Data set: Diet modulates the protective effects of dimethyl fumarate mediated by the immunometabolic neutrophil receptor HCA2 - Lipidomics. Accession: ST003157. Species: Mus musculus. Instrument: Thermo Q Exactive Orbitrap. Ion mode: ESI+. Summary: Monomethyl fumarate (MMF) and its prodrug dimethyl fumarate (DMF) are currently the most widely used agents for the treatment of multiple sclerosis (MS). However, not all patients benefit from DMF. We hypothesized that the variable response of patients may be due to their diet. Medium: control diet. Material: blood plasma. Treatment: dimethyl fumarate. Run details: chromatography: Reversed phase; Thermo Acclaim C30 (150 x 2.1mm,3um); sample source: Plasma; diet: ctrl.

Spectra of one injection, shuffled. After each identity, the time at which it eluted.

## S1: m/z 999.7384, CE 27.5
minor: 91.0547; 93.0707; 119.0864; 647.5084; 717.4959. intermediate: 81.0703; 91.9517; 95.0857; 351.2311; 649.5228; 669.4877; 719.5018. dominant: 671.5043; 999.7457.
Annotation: Ion C65H100NaO6+, likely [M+Na]+ of C65H100O6; structure open. Likely class: Glycerolipids. (p = 0.92). Retention 19.4 min.
Peak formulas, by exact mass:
- m/z 999.7457 precursor
- m/z 647.5084 C43H67O4+
- m/z 119.0864 C9H11+
- m/z 95.0857 C7H11+
- m/z 93.0707 C7H9+
- m/z 91.0547 C7H7+
- m/z 81.0703 C6H9+

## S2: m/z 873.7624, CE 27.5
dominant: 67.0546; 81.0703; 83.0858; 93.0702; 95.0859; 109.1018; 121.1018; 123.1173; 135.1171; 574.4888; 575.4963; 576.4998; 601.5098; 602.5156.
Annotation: Composition C54H101N2O6+; not identified further. This ion alone may not settle the call. (p = 0.98). Retention 19.9 min.
Peak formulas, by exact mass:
- m/z 602.5156 C38H68NO4+
- m/z 601.5098 C38H67NO4+•
- m/z 576.4998 C36H66NO4+
- m/z 575.4963 C36H65NO4+•
- m/z 574.4888 C36H64NO4+
- m/z 135.1171 C10H15+
- m/z 123.1173 C9H15+
- m/z 121.1018 C9H13+
- m/z 109.1018 C8H13+
- m/z 95.0859 C7H11+
- m/z 93.0702 C7H9+
- m/z 83.0858 C6H11+
- m/z 81.0703 C6H9+
- m/z 67.0546 C5H7+

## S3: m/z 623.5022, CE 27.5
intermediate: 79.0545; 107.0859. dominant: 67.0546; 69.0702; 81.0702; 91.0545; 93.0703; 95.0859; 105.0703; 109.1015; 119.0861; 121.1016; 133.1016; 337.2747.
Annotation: Composition C41H67O4+; not identified further. Likely class: Glycerolipids. (p = 0.97). Retention 19.7 min.
Peak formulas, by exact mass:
- m/z 337.2747 C21H37O3+
- m/z 133.1016 C10H13+
- m/z 121.1016 C9H13+
- m/z 119.0861 C9H11+
- m/z 109.1015 C8H13+
- m/z 107.0859 C8H11+
- m/z 105.0703 C8H9+
- m/z 95.0859 C7H11+
- m/z 93.0703 C7H9+
- m/z 91.0545 C7H7+
- m/z 81.0702 C6H9+
- m/z 79.0545 C6H7+
- m/z 69.0702 C5H9+
- m/z 67.0546 C5H7+

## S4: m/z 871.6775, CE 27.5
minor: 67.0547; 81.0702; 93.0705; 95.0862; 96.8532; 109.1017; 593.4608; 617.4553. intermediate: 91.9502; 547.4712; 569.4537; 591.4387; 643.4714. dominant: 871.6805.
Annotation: Ion formula probably C55H92NaO6+. Retention 19.0 min.
Peak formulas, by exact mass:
- m/z 871.6805 precursor
- m/z 643.4714 C41H64NaO4+
- m/z 593.4608 C39H61O4+
- m/z 569.4537 C35H62NaO4+
- m/z 109.1017 C8H13+
- m/z 95.0862 C7H11+
- m/z 93.0705 C7H9+
- m/z 81.0702 C6H9+
- m/z 67.0547 C5H7+

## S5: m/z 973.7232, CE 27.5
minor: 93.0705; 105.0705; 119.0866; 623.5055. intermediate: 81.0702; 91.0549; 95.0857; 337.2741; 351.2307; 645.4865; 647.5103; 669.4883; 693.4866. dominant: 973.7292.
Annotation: Ion C63H98NaO6+, likely [M+Na]+ of C63H98O6; structure open. Likely class: Glycerolipids. (p = 0.94). Retention 19.2 min.
Peak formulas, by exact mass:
- m/z 973.7292 precursor
- m/z 647.5103 C43H67O4+
- m/z 119.0866 C9H11+
- m/z 105.0705 C8H9+
- m/z 95.0857 C7H11+
- m/z 93.0705 C7H9+
- m/z 91.0549 C7H7+
- m/z 81.0702 C6H9+

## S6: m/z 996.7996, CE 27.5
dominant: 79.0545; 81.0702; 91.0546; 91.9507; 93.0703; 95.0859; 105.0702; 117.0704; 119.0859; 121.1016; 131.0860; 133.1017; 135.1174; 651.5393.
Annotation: Composition C65H106NO6+; not identified further. Likely class: Glycerolipids. (p = 1.00). Retention 19.8 min.
Peak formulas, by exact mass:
- m/z 651.5393 C43H71O4+
- m/z 135.1174 C10H15+
- m/z 133.1017 C10H13+
- m/z 131.0860 C10H11+
- m/z 121.1016 C9H13+
- m/z 119.0859 C9H11+
- m/z 117.0704 C9H9+
- m/z 105.0702 C8H9+
- m/z 95.0859 C7H11+
- m/z 93.0703 C7H9+
- m/z 91.0546 C7H7+
- m/z 81.0702 C6H9+
- m/z 79.0545 C6H7+

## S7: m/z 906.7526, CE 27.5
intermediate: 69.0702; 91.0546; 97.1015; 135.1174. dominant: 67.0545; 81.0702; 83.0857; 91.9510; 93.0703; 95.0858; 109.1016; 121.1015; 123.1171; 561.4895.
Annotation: Ion formula probably C58H100NO6+. Retention 19.6 min.
Peak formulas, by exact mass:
- m/z 561.4895 C36H65O4+
- m/z 135.1174 C10H15+
- m/z 123.1171 C9H15+
- m/z 121.1015 C9H13+
- m/z 109.1016 C8H13+
- m/z 97.1015 C7H13+
- m/z 95.0858 C7H11+
- m/z 93.0703 C7H9+
- m/z 91.0546 C7H7+
- m/z 83.0857 C6H11+
- m/z 81.0702 C6H9+
- m/z 69.0702 C5H9+
- m/z 67.0545 C5H7+

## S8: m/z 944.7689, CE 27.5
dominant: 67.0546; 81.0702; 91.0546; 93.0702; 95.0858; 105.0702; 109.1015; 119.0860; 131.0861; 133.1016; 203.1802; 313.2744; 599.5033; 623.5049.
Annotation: [M+NH4]+ of TG 58:10, C61H98O6; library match, given at the level the spectrum supports. Belongs to triacylglycerol. Retention 19.8 min.
Peak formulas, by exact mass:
- m/z 623.5049 C41H67O4+
- m/z 599.5033 C39H67O4+
- m/z 313.2744 C19H37O3+
- m/z 203.1802 C15H23+
- m/z 133.1016 C10H13+
- m/z 131.0861 C10H11+
- m/z 119.0860 C9H11+
- m/z 109.1015 C8H13+
- m/z 105.0702 C8H9+
- m/z 95.0858 C7H11+
- m/z 93.0702 C7H9+
- m/z 91.0546 C7H7+

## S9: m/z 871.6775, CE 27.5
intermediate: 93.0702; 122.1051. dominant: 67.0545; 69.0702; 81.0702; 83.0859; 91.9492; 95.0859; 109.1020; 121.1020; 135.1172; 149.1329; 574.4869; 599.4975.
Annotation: Ion formula probably C55H92NaO6+. Retention 19.4 min.
Peak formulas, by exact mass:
- m/z 149.1329 C11H17+
- m/z 135.1172 C10H15+
- m/z 121.1020 C9H13+
- m/z 109.1020 C8H13+
- m/z 95.0859 C7H11+
- m/z 93.0702 C7H9+
- m/z 83.0859 C6H11+
- m/z 81.0702 C6H9+
- m/z 69.0702 C5H9+
- m/z 67.0545 C5H7+

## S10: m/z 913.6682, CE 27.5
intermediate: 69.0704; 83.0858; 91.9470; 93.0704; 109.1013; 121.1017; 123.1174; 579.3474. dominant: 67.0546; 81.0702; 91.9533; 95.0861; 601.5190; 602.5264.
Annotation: Ion formula probably C57H94KO6+. Retention 19.3 min.
Peak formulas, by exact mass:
- m/z 602.5264 C39H70O4+•
- m/z 601.5190 C39H69O4+
- m/z 579.3474 C34H52KO5+
- m/z 123.1174 C9H15+
- m/z 121.1017 C9H13+
- m/z 109.1013 C8H13+
- m/z 95.0861 C7H11+
- m/z 93.0704 C7H9+
- m/z 83.0858 C6H11+
- m/z 81.0702 C6H9+
- m/z 69.0704 C5H9+
- m/z 67.0546 C5H7+

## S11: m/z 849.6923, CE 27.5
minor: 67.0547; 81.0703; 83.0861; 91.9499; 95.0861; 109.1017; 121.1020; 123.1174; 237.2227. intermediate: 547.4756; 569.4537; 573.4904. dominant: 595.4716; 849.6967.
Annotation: Ion formula probably C53H94NaO6+. Retention 19.6 min.
Peak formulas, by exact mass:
- m/z 849.6967 precursor
- m/z 569.4537 C35H62NaO4+
- m/z 237.2227 C16H29O+
- m/z 123.1174 C9H15+
- m/z 121.1020 C9H13+
- m/z 109.1017 C8H13+
- m/z 95.0861 C7H11+
- m/z 83.0861 C6H11+
- m/z 81.0703 C6H9+
- m/z 67.0547 C5H7+

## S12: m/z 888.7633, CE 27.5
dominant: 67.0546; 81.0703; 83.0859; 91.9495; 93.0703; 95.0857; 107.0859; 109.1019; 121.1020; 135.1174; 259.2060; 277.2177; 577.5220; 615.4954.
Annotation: Composition C55H102NO7+; not identified further. (p = 0.93). Retention 18.8 min.
Peak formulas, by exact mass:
- m/z 577.5220 C37H69O4+
- m/z 277.2177 C18H29O2+
- m/z 259.2060 C18H27O+
- m/z 135.1174 C10H15+
- m/z 121.1020 C9H13+
- m/z 109.1019 C8H13+
- m/z 107.0859 C8H11+
- m/z 95.0857 C7H11+
- m/z 93.0703 C7H9+
- m/z 83.0859 C6H11+
- m/z 81.0703 C6H9+
- m/z 67.0546 C5H7+

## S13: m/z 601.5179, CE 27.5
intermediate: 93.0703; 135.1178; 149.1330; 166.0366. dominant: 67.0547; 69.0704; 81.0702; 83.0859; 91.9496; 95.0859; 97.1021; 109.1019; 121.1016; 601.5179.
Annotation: Ion formula probably C39H69O4+. Retention 18.8 min.
Peak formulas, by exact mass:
- m/z 601.5179 precursor
- m/z 149.1330 C11H17+
- m/z 135.1178 C10H15+
- m/z 121.1016 C9H13+
- m/z 109.1019 C8H13+
- m/z 97.1021 C7H13+
- m/z 95.0859 C7H11+
- m/z 93.0703 C7H9+
- m/z 83.0859 C6H11+
- m/z 81.0702 C6H9+
- m/z 69.0704 C5H9+
- m/z 67.0547 C5H7+

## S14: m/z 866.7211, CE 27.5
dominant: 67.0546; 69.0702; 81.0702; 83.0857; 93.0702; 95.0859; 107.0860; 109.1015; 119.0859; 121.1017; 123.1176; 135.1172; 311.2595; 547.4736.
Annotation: Composition C55H96NO6+; not identified further. Likely class: Glycerolipids. (p = 1.00). Retention 18.9 min.
Peak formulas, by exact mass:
- m/z 547.4736 C35H63O4+
- m/z 311.2595 C19H35O3+
- m/z 135.1172 C10H15+
- m/z 123.1176 C9H15+
- m/z 121.1017 C9H13+
- m/z 119.0859 C9H11+
- m/z 109.1015 C8H13+
- m/z 107.0860 C8H11+
- m/z 95.0859 C7H11+
- m/z 93.0702 C7H9+
- m/z 83.0857 C6H11+
- m/z 81.0702 C6H9+
- m/z 69.0702 C5H9+
- m/z 67.0546 C5H7+

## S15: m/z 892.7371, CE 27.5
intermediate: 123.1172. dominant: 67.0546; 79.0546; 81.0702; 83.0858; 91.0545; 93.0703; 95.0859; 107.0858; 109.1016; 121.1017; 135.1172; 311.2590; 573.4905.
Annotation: Ion C57H98NO6+, likely [M+NH4]+ of C57H94O6; structure open. Likely class: Glycerolipids. (p = 0.96). Retention 19.0 min.
Peak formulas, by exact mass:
- m/z 573.4905 C37H65O4+
- m/z 311.2590 C19H35O3+
- m/z 135.1172 C10H15+
- m/z 123.1172 C9H15+
- m/z 121.1017 C9H13+
- m/z 109.1016 C8H13+
- m/z 107.0858 C8H11+
- m/z 95.0859 C7H11+
- m/z 93.0703 C7H9+
- m/z 91.0545 C7H7+
- m/z 83.0858 C6H11+
- m/z 81.0702 C6H9+
- m/z 79.0546 C6H7+
- m/z 67.0546 C5H7+

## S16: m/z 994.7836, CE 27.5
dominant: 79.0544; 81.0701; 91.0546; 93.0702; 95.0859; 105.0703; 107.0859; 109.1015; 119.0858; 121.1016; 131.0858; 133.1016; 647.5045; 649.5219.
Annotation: Ion formula probably C65H104NO6+. Retention 19.4 min.
Peak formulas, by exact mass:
- m/z 649.5219 C43H69O4+
- m/z 647.5045 C43H67O4+
- m/z 133.1016 C10H13+
- m/z 131.0858 C10H11+
- m/z 121.1016 C9H13+
- m/z 119.0858 C9H11+
- m/z 109.1015 C8H13+
- m/z 107.0859 C8H11+
- m/z 105.0703 C8H9+
- m/z 95.0859 C7H11+
- m/z 93.0702 C7H9+
- m/z 91.0546 C7H7+
- m/z 81.0701 C6H9+
- m/z 79.0544 C6H7+

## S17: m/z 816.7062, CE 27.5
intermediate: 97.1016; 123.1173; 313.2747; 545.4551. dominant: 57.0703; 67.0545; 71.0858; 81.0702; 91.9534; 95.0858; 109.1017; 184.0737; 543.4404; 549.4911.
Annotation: Level 3: TG 48:4 | C51H90O6 | [M+NH4]+. Retention 19.4 min.
Peak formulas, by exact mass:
- m/z 549.4911 C35H65O4+
- m/z 545.4551 C35H61O4+
- m/z 543.4404 C35H59O4+
- m/z 313.2747 C19H37O3+
- m/z 123.1173 C9H15+
- m/z 109.1017 C8H13+
- m/z 97.1016 C7H13+
- m/z 95.0858 C7H11+
- m/z 81.0702 C6H9+
- m/z 71.0858 C5H11+
- m/z 67.0545 C5H7+
- m/z 57.0703 C4H9+

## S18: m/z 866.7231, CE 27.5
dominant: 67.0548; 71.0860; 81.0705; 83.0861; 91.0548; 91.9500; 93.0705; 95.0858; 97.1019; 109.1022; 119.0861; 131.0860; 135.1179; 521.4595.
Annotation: Ion C55H96NO6+, likely [M+NH4]+ of C55H92O6; structure open. Likely class: Glycerolipids. (p = 0.95). Retention 19.3 min.
Peak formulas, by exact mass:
- m/z 521.4595 C33H61O4+
- m/z 135.1179 C10H15+
- m/z 131.0860 C10H11+
- m/z 119.0861 C9H11+
- m/z 109.1022 C8H13+
- m/z 97.1019 C7H13+
- m/z 95.0858 C7H11+
- m/z 93.0705 C7H9+
- m/z 91.0548 C7H7+
- m/z 83.0861 C6H11+
- m/z 81.0705 C6H9+
- m/z 71.0860 C5H11+
- m/z 67.0548 C5H7+

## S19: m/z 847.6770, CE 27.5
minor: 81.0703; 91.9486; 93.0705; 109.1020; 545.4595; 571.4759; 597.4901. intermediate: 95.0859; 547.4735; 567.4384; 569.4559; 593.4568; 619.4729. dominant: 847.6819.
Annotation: Ion C53H92NaO6+, likely [M+Na]+ of C53H92O6; structure open. Likely class: Glycerolipids. (p = 0.95). Retention 19.2 min.
Peak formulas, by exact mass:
- m/z 847.6819 precursor
- m/z 619.4729 C39H64NaO4+
- m/z 109.1020 C8H13+
- m/z 95.0859 C7H11+
- m/z 93.0705 C7H9+
- m/z 81.0703 C6H9+

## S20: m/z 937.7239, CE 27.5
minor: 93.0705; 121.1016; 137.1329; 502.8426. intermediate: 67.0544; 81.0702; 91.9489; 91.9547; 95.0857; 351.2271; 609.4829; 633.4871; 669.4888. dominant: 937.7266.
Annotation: Ion formula probably C60H98NaO6+. Retention 19.7 min.
Peak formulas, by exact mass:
- m/z 937.7266 precursor
- m/z 609.4829 C38H66NaO4+
- m/z 137.1329 C10H17+
- m/z 121.1016 C9H13+
- m/z 95.0857 C7H11+
- m/z 93.0705 C7H9+
- m/z 81.0702 C6H9+
- m/z 67.0544 C5H7+

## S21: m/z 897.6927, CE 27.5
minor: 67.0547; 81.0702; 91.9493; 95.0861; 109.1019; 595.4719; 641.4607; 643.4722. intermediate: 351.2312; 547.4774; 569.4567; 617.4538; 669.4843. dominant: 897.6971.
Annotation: Ion C57H94NaO6+, likely [M+Na]+ of C57H94O6; structure open. Likely class: Glycerolipids. (p = 0.93). Retention 19.3 min.
Peak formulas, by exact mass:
- m/z 897.6971 precursor
- m/z 669.4843 C43H66NaO4+
- m/z 641.4607 C41H62NaO4+
- m/z 547.4774 C35H63O4+
- m/z 109.1019 C8H13+
- m/z 95.0861 C7H11+
- m/z 81.0702 C6H9+
- m/z 67.0547 C5H7+

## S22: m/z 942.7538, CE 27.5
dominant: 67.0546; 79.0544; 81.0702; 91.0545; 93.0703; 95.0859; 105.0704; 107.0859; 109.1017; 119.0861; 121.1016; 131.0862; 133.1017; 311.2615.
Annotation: Composition C61H100NO6+; not identified further. Likely class: Glycerolipids. (p = 1.00). Retention 19.0 min.
Peak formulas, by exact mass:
- m/z 133.1017 C10H13+
- m/z 131.0862 C10H11+
- m/z 121.1016 C9H13+
- m/z 119.0861 C9H11+
- m/z 109.1017 C8H13+
- m/z 107.0859 C8H11+
- m/z 105.0704 C8H9+
- m/z 95.0859 C7H11+
- m/z 93.0703 C7H9+
- m/z 91.0545 C7H7+
- m/z 81.0702 C6H9+
- m/z 79.0544 C6H7+
- m/z 67.0546 C5H7+

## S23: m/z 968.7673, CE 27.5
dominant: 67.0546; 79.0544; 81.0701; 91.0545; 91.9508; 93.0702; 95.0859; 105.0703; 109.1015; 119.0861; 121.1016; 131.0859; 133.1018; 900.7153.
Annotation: Composition C63H102NO6+; not identified further. Likely class: Glycerolipids. (p = 1.00). Retention 19.4 min.
Peak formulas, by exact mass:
- m/z 900.7153 C58H94NO6+ loss of C5H8
- m/z 133.1018 C10H13+
- m/z 131.0859 C10H11+
- m/z 121.1016 C9H13+
- m/z 119.0861 C9H11+
- m/z 109.1015 C8H13+
- m/z 105.0703 C8H9+
- m/z 95.0859 C7H11+
- m/z 93.0702 C7H9+
- m/z 91.0545 C7H7+
- m/z 81.0701 C6H9+
- m/z 79.0544 C6H7+
- m/z 67.0546 C5H7+

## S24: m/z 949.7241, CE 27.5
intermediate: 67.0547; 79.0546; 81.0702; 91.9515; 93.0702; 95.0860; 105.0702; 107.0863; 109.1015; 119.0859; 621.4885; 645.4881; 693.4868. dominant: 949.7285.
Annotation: Ion formula probably C61H98NaO6+. Retention 19.8 min.
Peak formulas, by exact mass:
- m/z 949.7285 precursor
- m/z 693.4868 C45H66NaO4+
- m/z 119.0859 C9H11+
- m/z 109.1015 C8H13+
- m/z 107.0863 C8H11+
- m/z 105.0702 C8H9+
- m/z 95.0860 C7H11+
- m/z 93.0702 C7H9+
- m/z 81.0702 C6H9+
- m/z 79.0546 C6H7+
- m/z 67.0547 C5H7+

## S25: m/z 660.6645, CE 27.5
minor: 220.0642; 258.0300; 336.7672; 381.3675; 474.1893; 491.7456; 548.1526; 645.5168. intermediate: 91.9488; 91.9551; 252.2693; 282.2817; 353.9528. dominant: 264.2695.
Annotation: Head-group and chain ions give ceramide: Cer 18:1;O2/26:0, C44H87NO3, [M+H-H2O]+. Double-bond positions are not determined. Retention 19.0 min.
Peak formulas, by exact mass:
- m/z 282.2817 C18H36NO+
- m/z 264.2695 C18H34N+
- m/z 252.2693 C17H34N+

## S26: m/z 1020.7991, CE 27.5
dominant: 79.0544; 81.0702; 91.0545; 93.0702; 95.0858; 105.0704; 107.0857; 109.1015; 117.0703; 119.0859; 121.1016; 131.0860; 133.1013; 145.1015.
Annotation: Ion C67H106NO6+, likely [M+NH4]+ of C67H102O6; structure open. Likely class: Glycerolipids. (p = 0.93). Retention 19.4 min.
Peak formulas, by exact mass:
- m/z 145.1015 C11H13+
- m/z 133.1013 C10H13+
- m/z 131.0860 C10H11+
- m/z 121.1016 C9H13+
- m/z 119.0859 C9H11+
- m/z 117.0703 C9H9+
- m/z 109.1015 C8H13+
- m/z 107.0857 C8H11+
- m/z 105.0704 C8H9+
- m/z 95.0858 C7H11+
- m/z 93.0702 C7H9+
- m/z 91.0545 C7H7+
- m/z 81.0702 C6H9+
- m/z 79.0544 C6H7+

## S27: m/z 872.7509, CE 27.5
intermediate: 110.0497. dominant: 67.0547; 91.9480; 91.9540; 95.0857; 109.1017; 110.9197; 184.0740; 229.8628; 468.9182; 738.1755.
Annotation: Level 3: PC O-43:1 | C51H102NO7P | [M+H]+. Only the total of carbons and double bonds is known. Retention 19.6 min.
Peak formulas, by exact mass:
- m/z 184.0740 C5H15NO4P+
- m/z 109.1017 C8H13+
- m/z 95.0857 C7H11+
- m/z 67.0547 C5H7+

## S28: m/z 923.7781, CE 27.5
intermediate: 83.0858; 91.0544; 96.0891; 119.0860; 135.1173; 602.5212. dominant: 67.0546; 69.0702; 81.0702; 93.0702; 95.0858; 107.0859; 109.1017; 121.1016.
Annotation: Composition C58H103N2O6+; not identified further. This ion alone may not settle the call. (p = 0.91). Retention 19.8 min.
Peak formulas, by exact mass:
- m/z 135.1173 C10H15+
- m/z 121.1016 C9H13+
- m/z 119.0860 C9H11+
- m/z 109.1017 C8H13+
- m/z 107.0859 C8H11+
- m/z 95.0858 C7H11+
- m/z 93.0702 C7H9+
- m/z 91.0544 C7H7+
- m/z 83.0858 C6H11+
- m/z 81.0702 C6H9+
- m/z 69.0702 C5H9+
- m/z 67.0546 C5H7+
